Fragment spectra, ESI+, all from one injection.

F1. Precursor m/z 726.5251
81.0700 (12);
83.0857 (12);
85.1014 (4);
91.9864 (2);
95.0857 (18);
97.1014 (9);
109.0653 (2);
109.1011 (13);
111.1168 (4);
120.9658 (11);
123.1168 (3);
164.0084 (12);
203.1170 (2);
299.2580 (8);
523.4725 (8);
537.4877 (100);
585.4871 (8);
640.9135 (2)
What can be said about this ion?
Fragments are those of a phosphatidylglycerol (or its isomer BMP). Mass fits PG 31:0, C37H73O10P, as [M+NH4]+. Only the total of carbons and double bonds is known. tR 335 s.
Assigned peaks: 81.0700 C6H9+; 83.0857 C6H11+; 95.0857 C7H11+; 97.1014 C7H13+; 109.1011 C8H13+; 299.2580 C18H35O3+; 523.4725 C33H63O4+; 537.4877 C34H65O4+

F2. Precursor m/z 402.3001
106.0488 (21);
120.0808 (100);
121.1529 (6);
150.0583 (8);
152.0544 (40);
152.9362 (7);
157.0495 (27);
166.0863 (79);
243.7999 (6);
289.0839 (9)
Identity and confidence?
Not annotated. tR 336 s.

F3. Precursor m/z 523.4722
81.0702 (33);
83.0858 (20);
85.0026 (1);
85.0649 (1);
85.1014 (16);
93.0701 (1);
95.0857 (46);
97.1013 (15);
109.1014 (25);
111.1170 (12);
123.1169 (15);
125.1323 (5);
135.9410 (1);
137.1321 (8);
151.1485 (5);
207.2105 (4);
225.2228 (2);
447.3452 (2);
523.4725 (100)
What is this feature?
Best ion formula, uncertain: C33H63O4+. (p = 0.66). tR 337 s.
Assigned peaks: 81.0702 C6H9+; 83.0858 C6H11+; 85.1014 C6H13+; 95.0857 C7H11+; 97.1013 C7H13+; 109.1014 C8H13+; 111.1170 C8H15+; 123.1169 C9H15+; 125.1323 C9H17+; 137.1321 C10H17+; 151.1485 C11H19+; 207.2105 C15H27+; 523.4725 C33H63O4+ (precursor)

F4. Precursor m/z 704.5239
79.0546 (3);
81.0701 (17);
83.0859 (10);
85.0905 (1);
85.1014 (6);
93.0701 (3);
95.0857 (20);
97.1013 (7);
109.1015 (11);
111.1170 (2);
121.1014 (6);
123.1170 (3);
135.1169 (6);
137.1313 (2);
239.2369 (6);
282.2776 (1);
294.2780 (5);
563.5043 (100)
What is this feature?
PE 33:1, C38H74NO8P, [M+H]+; phosphatidylethanolamine by its class-specific fragments. Only the total of carbons and double bonds is known. tR 339 s.
Assigned peaks: 81.0701 C6H9+; 83.0859 C6H11+; 85.1014 C6H13+; 95.0857 C7H11+; 97.1013 C7H13+; 109.1015 C8H13+; 121.1014 C9H13+; 135.1169 C10H15+; 239.2369 C16H31O+; 294.2780 C19H36NO+; 563.5043 C36H67O4+

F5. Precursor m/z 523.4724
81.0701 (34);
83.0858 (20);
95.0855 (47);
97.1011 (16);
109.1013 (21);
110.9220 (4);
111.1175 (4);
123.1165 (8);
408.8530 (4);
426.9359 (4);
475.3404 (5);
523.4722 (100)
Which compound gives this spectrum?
Best ion formula, uncertain: C33H63O4+. (p = 0.66). tR 343 s.
Assigned peaks: 81.0701 C6H9+; 83.0858 C6H11+; 95.0855 C7H11+; 97.1011 C7H13+; 109.1013 C8H13+; 111.1175 C8H15+; 123.1165 C9H15+; 523.4722 C33H63O4+ (precursor)

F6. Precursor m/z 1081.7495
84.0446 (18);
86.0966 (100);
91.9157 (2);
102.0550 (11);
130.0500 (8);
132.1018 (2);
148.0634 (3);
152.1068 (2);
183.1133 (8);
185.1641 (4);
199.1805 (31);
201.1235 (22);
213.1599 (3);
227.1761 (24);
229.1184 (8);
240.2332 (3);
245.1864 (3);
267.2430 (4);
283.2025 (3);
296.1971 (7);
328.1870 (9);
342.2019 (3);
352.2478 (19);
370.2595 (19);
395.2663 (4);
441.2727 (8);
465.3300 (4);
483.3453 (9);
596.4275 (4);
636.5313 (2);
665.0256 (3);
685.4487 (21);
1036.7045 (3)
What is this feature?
Likely formula C55H97N7O13 ([M+NH4]+, ion C55H101N8O13+). Class: Peptidomimetics. (p = 0.94). tR 343 s.
Assigned peaks: 84.0446 C4H6NO+; 86.0966 C5H12N+; 102.0550 C4H8NO2+; 130.0500 C5H8NO3+; 183.1133 C9H15N2O2+; 185.1641 C10H21N2O+; 199.1805 C11H23N2O+; 201.1235 C9H17N2O3+; 227.1761 C12H23N2O2+; 229.1184 C10H17N2O4+; 296.1971 C15H26N3O3+; 352.2478 C20H34NO4+

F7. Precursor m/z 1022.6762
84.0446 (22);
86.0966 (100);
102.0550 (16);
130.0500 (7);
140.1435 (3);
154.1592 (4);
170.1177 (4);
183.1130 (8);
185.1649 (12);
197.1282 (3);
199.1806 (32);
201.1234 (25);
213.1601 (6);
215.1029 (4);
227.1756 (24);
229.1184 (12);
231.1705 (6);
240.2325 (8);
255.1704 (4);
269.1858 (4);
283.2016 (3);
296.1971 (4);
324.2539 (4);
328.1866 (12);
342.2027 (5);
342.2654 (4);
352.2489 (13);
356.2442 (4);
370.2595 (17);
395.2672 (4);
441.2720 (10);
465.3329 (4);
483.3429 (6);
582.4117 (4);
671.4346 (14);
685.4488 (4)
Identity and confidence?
Likely formula C52H91N7O13 ([M+H]+, ion C52H92N7O13+). (p = 0.99). tR 345 s.
Structure candidates for C52H91N7O13 [M+H]+, most likely first: CC(C)CCCCCCCCCC1CC(=O)NC(CCC(=O)O)C(=O)NC(CC(C)C)C(=O)NC(CC(C)C)C(=O)NC(C(C)C)C(=O)NC(CC(=O)O)C(=O)NC(CC(C)C)C(=O)NC(C(C)C)C(=O)O1, p=0.44; CCC(C)CCCCCCCCC1CC(=O)NC(CCC(=O)O)C(=O)NC(CC(C)C)C(=O)NC(CC(C)C)C(=O)NC(C(C)C)C(=O)NC(CC(=O)O)C(=O)NC(CC(C)C)C(=O)NC(C(C)C)C(=O)O1, p=0.12; CCCCCCCCCCCCCC1OC(=O)C(CC(C)C)NC(=O)C(CC(C)C)NC(=O)C(CC(=O)O)NC(=O)C(C(C)C)NC(=O)C(CC(C)C)NC(=O)C(C(C)C)NC(=O)C(CCC(=O)O)NC1=O, p=0.04; none of these, p=0.40
Assigned peaks: 84.0446 C4H6NO+; 86.0966 C5H12N+; 102.0550 C4H8NO2+; 130.0500 C5H8NO3+; 170.1177 C9H16NO2+; 183.1130 C9H15N2O2+; 185.1649 C10H21N2O+; 199.1806 C11H23N2O+; 201.1234 C9H17N2O3+; 213.1601 C11H21N2O2+; 227.1756 C12H23N2O2+; 229.1184 C10H17N2O4+; 231.1705 C11H23N2O3+; 240.2325 C15H30NO+; 296.1971 C15H26N3O3+; 324.2539 C19H34NO3+; 441.2720 C21H37N4O6+

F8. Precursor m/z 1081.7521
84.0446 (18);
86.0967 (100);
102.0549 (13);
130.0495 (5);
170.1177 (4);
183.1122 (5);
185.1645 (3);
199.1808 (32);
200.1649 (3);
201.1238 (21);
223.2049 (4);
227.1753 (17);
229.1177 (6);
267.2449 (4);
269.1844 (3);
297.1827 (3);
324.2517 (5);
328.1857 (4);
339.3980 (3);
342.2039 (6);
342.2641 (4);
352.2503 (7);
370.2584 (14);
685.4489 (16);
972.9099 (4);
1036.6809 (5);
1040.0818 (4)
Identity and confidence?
Likely formula C55H97N7O13 ([M+NH4]+, ion C55H101N8O13+). Class: Peptidomimetics. (p = 0.92). tR 347 s.
Assigned peaks: 84.0446 C4H6NO+; 86.0967 C5H12N+; 102.0549 C4H8NO2+; 130.0495 C5H8NO3+; 170.1177 C9H16NO2+; 183.1122 C9H15N2O2+; 199.1808 C11H23N2O+; 201.1238 C9H17N2O3+; 227.1753 C12H23N2O2+; 229.1177 C10H17N2O4+; 324.2517 C15H30N7O+; 352.2503 C21H30N5+; 370.2584 C20H36NO5+

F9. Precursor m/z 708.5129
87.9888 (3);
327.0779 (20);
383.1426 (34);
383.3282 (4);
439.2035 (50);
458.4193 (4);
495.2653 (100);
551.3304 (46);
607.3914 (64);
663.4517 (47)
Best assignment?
Unknown. tR 458 s.

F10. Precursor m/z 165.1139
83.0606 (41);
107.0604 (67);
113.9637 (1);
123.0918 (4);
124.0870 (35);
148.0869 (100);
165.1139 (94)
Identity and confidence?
Ion formula C8H13N4+; adduct and structure open. (p = 1.00). tR 465 s.
Assigned peaks: 83.0606 C4H7N2+; 107.0604 C6H7N2+; 124.0870 C6H10N3+; 148.0869 C8H10N3+; 165.1139 C8H13N4+ (precursor)

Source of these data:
Listed for the study as a whole: Pseudomonas, Bacillus
Acquired on: Q Exactive
This injection: medium: LB agar; time: 72 h; genotype: wild type
Project: Pseud Bac timecourse 2
